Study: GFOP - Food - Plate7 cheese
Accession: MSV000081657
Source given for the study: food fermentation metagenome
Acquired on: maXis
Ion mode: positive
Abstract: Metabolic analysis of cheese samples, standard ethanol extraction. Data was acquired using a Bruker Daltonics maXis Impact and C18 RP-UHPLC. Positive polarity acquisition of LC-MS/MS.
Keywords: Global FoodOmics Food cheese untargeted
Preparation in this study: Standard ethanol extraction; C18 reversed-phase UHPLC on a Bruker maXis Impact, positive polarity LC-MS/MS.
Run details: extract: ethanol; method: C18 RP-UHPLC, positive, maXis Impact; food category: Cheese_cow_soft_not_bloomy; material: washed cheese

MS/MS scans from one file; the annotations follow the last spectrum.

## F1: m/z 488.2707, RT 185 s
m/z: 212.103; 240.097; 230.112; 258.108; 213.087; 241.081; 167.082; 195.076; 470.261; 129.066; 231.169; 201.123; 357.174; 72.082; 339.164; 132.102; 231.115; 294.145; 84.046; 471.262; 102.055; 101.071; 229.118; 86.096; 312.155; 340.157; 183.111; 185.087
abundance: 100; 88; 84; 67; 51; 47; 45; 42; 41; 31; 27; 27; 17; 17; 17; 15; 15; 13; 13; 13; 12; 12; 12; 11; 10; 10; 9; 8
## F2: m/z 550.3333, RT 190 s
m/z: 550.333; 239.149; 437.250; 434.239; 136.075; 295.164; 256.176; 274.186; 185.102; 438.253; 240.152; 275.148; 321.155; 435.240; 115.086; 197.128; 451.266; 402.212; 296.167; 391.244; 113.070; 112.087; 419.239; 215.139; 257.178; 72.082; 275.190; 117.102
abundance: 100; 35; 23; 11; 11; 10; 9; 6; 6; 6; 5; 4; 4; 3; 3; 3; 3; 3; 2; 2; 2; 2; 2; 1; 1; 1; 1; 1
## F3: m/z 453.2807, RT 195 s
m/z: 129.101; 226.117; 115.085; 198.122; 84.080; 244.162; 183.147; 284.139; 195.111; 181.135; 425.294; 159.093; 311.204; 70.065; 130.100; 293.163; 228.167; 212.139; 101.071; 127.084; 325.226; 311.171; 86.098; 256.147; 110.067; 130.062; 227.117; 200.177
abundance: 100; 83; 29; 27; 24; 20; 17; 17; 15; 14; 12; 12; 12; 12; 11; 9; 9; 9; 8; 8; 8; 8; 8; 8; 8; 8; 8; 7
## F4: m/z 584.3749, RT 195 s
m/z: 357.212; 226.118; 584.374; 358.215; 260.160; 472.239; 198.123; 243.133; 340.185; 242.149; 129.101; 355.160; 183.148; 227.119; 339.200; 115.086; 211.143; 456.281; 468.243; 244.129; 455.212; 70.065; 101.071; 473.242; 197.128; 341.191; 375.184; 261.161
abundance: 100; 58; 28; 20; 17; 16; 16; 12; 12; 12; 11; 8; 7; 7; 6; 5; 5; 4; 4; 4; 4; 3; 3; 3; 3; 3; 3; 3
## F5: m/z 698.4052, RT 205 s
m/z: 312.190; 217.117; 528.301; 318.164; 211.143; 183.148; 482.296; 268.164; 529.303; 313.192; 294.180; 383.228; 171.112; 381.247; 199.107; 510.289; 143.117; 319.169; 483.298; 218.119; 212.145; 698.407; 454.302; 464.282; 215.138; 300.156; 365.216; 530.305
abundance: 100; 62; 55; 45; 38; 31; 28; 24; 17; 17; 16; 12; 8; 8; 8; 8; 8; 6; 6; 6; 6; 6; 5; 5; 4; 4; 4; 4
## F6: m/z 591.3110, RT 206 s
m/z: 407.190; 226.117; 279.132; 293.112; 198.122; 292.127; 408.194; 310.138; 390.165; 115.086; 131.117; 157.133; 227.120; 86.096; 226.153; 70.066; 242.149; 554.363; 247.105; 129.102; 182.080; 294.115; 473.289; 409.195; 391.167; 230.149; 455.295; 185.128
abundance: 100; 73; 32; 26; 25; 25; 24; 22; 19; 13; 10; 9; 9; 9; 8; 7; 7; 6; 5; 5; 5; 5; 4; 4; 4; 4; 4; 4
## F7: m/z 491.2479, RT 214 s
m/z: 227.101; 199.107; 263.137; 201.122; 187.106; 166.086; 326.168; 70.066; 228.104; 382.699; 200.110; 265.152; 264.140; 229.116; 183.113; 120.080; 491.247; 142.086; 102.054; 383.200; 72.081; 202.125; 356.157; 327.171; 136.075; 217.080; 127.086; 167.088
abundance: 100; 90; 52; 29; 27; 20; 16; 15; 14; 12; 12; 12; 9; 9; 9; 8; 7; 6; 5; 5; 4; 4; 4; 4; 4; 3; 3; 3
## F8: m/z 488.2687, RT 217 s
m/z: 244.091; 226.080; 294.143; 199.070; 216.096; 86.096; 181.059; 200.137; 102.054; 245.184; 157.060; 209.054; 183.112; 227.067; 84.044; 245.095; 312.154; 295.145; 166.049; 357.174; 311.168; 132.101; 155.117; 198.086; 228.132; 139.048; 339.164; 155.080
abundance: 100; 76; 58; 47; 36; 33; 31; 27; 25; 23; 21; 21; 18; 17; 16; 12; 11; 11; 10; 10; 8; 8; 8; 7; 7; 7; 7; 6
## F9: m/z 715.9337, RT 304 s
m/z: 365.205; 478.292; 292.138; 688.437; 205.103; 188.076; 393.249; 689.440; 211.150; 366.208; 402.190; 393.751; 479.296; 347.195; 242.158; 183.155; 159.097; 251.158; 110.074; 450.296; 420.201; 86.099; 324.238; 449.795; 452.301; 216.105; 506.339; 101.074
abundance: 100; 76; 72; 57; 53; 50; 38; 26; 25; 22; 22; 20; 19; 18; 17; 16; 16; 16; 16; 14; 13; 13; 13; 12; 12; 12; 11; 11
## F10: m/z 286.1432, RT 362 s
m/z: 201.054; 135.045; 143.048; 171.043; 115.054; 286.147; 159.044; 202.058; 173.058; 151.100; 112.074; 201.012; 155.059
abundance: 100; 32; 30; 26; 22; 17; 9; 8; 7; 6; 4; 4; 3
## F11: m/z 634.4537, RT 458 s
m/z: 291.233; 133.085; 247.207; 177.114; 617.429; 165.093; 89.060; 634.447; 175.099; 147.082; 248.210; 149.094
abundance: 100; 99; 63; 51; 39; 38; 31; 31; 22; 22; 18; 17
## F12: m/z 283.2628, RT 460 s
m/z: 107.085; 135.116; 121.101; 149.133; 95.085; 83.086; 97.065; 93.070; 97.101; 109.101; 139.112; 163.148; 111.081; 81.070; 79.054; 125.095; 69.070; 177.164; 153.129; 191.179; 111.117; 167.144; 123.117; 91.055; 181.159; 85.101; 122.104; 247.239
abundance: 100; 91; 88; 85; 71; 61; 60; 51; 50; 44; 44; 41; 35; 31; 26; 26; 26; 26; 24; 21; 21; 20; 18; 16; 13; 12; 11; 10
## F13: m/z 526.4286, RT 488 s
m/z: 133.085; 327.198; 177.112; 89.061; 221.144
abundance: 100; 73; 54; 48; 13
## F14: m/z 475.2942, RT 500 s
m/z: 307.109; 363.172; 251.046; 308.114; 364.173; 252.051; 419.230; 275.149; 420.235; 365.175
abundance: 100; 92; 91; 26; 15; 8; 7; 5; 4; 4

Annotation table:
F1 (488.2707): C21H38N5O8+; most likely C21H37N5O8 as [M+H]+. No structure assigned.
Peak formulas, by exact mass: 86.096 C5H12N+ | 101.071 C4H9N2O+ | 102.055 C4H8NO2+ | 129.066 C5H9N2O2+ | 132.102 C6H14NO2+ | 167.082 C8H11N2O2+ | 195.076 C9H11N2O3+ | 201.123 C9H17N2O3+ | 212.103 C9H14N3O3+ | 213.087 C9H13N2O4+ | 229.118 C10H17N2O4+ | 230.112 C9H16N3O4+ | 240.097 C10H14N3O4+ | 258.108 C10H16N3O5+ | 294.145 C14H20N3O4+ | 312.155 C14H22N3O5+ | 339.164 C15H23N4O5+ | 470.261 C21H36N5O7+ (loss of H2O)
Chance of each structure for C21H37N5O8 [M+H]+: CC(C)CC(NC(=O)C(NC(=O)C(CCC(=O)O)NC(=O)C(N)CCC(N)=O)C(C)C)C(=O)O (in silico): 0.08 | CCC(C)C(NC(=O)C(NC(=O)C(CCC(=O)O)NC(=O)C(N)CCC(N)=O)C(C)C)C(=O)O (in silico): 0.05 | not listed: 0.87
F2 (550.3333): C26H44N7O6+; most likely C26H43N7O6 as [M+H]+. No structure assigned.
Peak formulas, by exact mass: 112.087 C5H10N3+ | 113.070 C5H9N2O+ | 115.086 C5H11N2O+ | 136.075 C8H10NO+ | 185.102 C7H13N4O2+ | 197.128 C10H17N2O2+ | 215.139 C10H19N2O3+ | 256.176 C11H22N5O2+ | 274.186 C11H24N5O3+ | 275.148 C13H23O6+ | 295.164 C15H23N2O4+ | 321.155 C15H21N4O4+ | 391.244 C19H31N6O3+ | 402.212 C20H28N5O4+ | 419.239 C20H31N6O4+ | 434.239 C21H32N5O5+ | 437.250 C20H33N6O5+ | 451.266 C21H35N6O5+ (loss of C5H9NO) | 550.333 C26H44N7O6+ (precursor)
Chance of each structure for C26H43N7O6 [M+H]+: CC(C)CC(NC(=O)C(Cc1ccc(O)cc1)NC(=O)C(CCCN=C(N)N)NC(=O)C(N)C(C)C)C(=O)O: 0.25 | CCC(C)C(NC(=O)C(Cc1ccc(O)cc1)NC(=O)C(CCCNC(=N)N)NC(=O)C(N)C(C)C)C(=O)O (in silico): 0.09 | not listed: 0.66
F3 (453.2807): C21H37N6O5+; most likely C21H36N6O5 as [M+H]+. No structure assigned. Likely class: Carboxylic acids and derivatives.
Peak formulas, by exact mass: 70.065 C4H8N+ | 84.080 C5H10N+ | 101.071 C4H9N2O+ | 198.122 C7H14N6O+• | 212.139 C10H18N3O2+ | 226.117 C8H14N6O2+• | 293.163 C19H21N2O+ | 311.171 C14H23N4O4+ | 311.204 C10H27N6O5+
Chance of each structure for C21H36N6O5 [M+H]+: CC(C)C1NC(=O)C(CCCCN)NC(=O)C(CCC(N)=O)NC(=O)C2CCCN2C1=O (in silico): 0.07 | CC(C)C1NC(=O)C(CCC(N)=O)NC(=O)C2CCCN2C(=O)C(CCCCN)NC1=O (in silico): 0.04 | not listed: 0.89
F4 (584.3749): C27H50N7O7+; most likely C27H49N7O7 as [M+H]+. No structure assigned.
Peak formulas, by exact mass: 115.086 C5H11N2O+ | 129.101 C6H13N2O+ | 198.123 C9H16N3O2+ | 226.118 C10H16N3O3+ | 242.149 C11H20N3O3+ | 243.133 C11H19N2O4+ | 260.160 C11H22N3O4+ | 355.160 C15H23N4O6+ | 357.212 C16H29N4O5+ | 456.281 C21H38N5O6+ | 468.243 C21H34N5O7+ | 584.374 C27H50N7O7+ (precursor)
Chance of each structure for C27H49N7O7 [M+H]+: CC(C)CC(NC(=O)C(CCC(N)=O)NC(=O)C1CCCN1C(=O)C(NC(=O)C(N)CCCCN)C(C)C)C(=O)O (in silico): 0.09 | CCC(C)C(NC(=O)C(CCC(N)=O)NC(=O)C1CCCN1C(=O)C(NC(=O)C(N)CCCCN)C(C)C)C(=O)O (in silico): 0.03 | not listed: 0.88
F5 (698.4052): C32H56N7O10+; most likely C32H55N7O10 as [M+H]+. No structure assigned. Likely class: Polypeptides.
Peak formulas, by exact mass: 143.117 C7H15N2O+ | 171.112 C8H15N2O2+ | 183.148 C10H19N2O+ | 199.107 C9H15N2O3+ | 510.289 C19H40N7O9+ | 698.407 C32H56N7O10+ (precursor)
F6 (591.3110): C28H43N6O8+; most likely C28H42N6O8 as [M+H]+. No structure assigned. Likely class: Polypeptides.
Peak formulas, by exact mass: 70.066 C4H8N+ | 86.096 C5H12N+ | 115.086 C5H11N2O+ | 129.102 C6H13N2O+ | 131.117 C6H15N2O+ | 157.133 C8H17N2O+ | 198.122 C7H14N6O+• | 242.149 C11H20N3O3+ | 293.112 C14H17N2O5+ | 390.165 C19H24N3O6+ | 473.289 C24H37N6O4+
Chance of each structure for C28H42N6O8 [M+H]+: CCC(C)C(NC(=O)C(C)N)C(=O)N1CCCC1C(=O)NC(CCC(N)=O)C(=O)NC(Cc1ccc(O)cc1)C(=O)O (in silico): 0.08 | CC(C)CC(NC(=O)C(C)N)C(=O)N1CCCC1C(=O)NC(CCC(N)=O)C(=O)NC(Cc1ccc(O)cc1)C(=O)O (in silico): 0.06 | not listed: 0.86
F7 (491.2479): C24H35N4O7+; most likely C24H34N4O7 as [M+H]+. No structure assigned.
Peak formulas, by exact mass: 70.066 C4H8N+ | 142.086 C7H12NO2+ | 166.086 C9H12NO2+ | 183.113 C9H15N2O2+ | 199.107 C9H15N2O3+ | 227.101 C10H15N2O4+ | 263.137 C14H19N2O3+ | 491.247 C24H35N4O7+ (precursor)
Chance of each structure for C24H34N4O7 [M+H]+: CC(C)C(NC(=O)C(CCC(=O)O)NC(=O)C1CCCN1)C(=O)NC(Cc1ccccc1)C(=O)O (in silico): 0.13 | not listed: 0.87
F8 (488.2687): C21H38N5O8+; most likely C21H37N5O8 as [M+H]+. No structure assigned. Likely class: Polypeptides.
Peak formulas, by exact mass: 84.044 C4H6NO+ | 86.096 C5H12N+ | 102.054 C4H8NO2+ | 132.101 C6H14NO2+ | 155.117 C8H15N2O+ | 157.060 C6H9N2O3+ | 181.059 C6H7N5O2+• | 183.112 C9H15N2O2+ | 199.070 C6H9N5O3+• | 216.096 C8H14N3O4+ | 227.067 C9H11N2O5+ | 294.143 C14H20N3O4+ | 312.154 C14H22N3O5+
Chance of each structure for C21H37N5O8 [M+H]+: CC(C)CC(NC(=O)C(CC(C)C)NC(=O)C(CC(N)=O)NC(=O)C(N)CCC(=O)O)C(=O)O (in silico): 0.06 | CCC(C)C(NC(=O)C(CC(N)=O)NC(=O)C(N)CCC(=O)O)C(=O)NC(CC(C)C)C(=O)O (in silico): 0.05 | CCC(C)C(NC(=O)C(CC(C)C)NC(=O)C(CC(N)=O)NC(=O)C(N)CCC(=O)O)C(=O)O (in silico): 0.03 | not listed: 0.86
F9 (715.9337): Unassigned.
F10 (286.1432): [M+H]+, C17H19NO3, O=C(C=CC=Cc1ccc2c(c1)OCO2)N1CCCCC1, Piperine [level 2]. Class: Alkaloids and derivatives.
Peak formulas, by exact mass: 115.054 C9H7+ | 135.045 C8H7O2+ | 159.044 C10H7O2+ | 201.054 C12H9O3+ from *C(=O)C=CC=Cc1ccc2c(c1)OCO2 | 286.147 C17H20NO3+ (precursor)
F11 (634.4537): Composition C33H64NO10+; not identified further.
Peak formulas, by exact mass: 89.060 C4H9O2+ | 133.085 C6H13O3+ | 175.099 C11H13NO+• | 177.114 C11H15NO+• | 247.207 C17H27O+ | 291.233 C19H31O2+ | 634.447 C33H64NO10+ (precursor)
F12 (283.2628): Composition C18H35O2+; not identified further. Likely class: Fatty Acyls.
Peak formulas, by exact mass: 69.070 C5H9+ | 79.054 C6H7+ | 81.070 C6H9+ | 83.086 C6H11+ | 85.101 C6H13+ | 93.070 C7H9+ | 95.085 C7H11+ | 97.065 C6H9O+ | 97.101 C7H13+ | 107.085 C8H11+ | 109.101 C8H13+ | 111.081 C7H11O+ | 111.117 C8H15+ | 121.101 C9H13+ | 123.117 C9H15+ | 135.116 C10H15+ | 139.112 C9H15O+ | 149.133 C11H17+ | 167.144 C11H19O+ | 181.159 C12H21O+
F13 (526.4286): C34H55NO3, [M+H]+, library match (level 2). SMILES CC(CCC(=O)NC12CC3CC(CC(C3)C1)C2)C1CCC2C3C(O)CC4CC(O)CCC4(C)C3CCC12C Ambiguous: CC(CCC(=O)NC12CC3CC(CC(C3)C1)C2)C1CCC2C3CCC4CC(O)CCC4(C)C3CC(O)C12C fits too.
F14 (475.2942): C28H44O4P+; most likely C28H43O4P as [M+H]+. No structure assigned. Likely class: Organic phosphoric acids and derivatives.
Peak formulas, by exact mass: 251.046 C12H12O4P+ | 307.109 C16H20O4P+ | 363.172 C20H28O4P+
Chance of each structure for C28H43O4P [M+H]+: bis(2,4-ditert-butylphenyl) hydrogen phosphate, CC(C)(C)c1ccc(OP(=O)(O)Oc2ccc(C(C)(C)C)cc2C(C)(C)C)c(C(C)(C)C)c1: 0.30 | bis(2,6-ditert-butylphenyl) hydrogen phosphate, CC(C)(C)c1cccc(C(C)(C)C)c1OP(=O)(O)Oc1c(C(C)(C)C)cccc1C(C)(C)C: 0.07 | CC(C)(C)CC(C)(C)c1ccc(OP(=O)(O)Oc2ccc(C(C)(C)CC(C)(C)C)cc2)cc1: 0.04 | bis(3,5-ditert-butylphenyl) hydrogen phosphate, CC(C)(C)c1cc(OP(=O)(O)Oc2cc(C(C)(C)C)cc(C(C)(C)C)c2)cc(C(C)(C)C)c1: 0.03 | not listed: 0.56
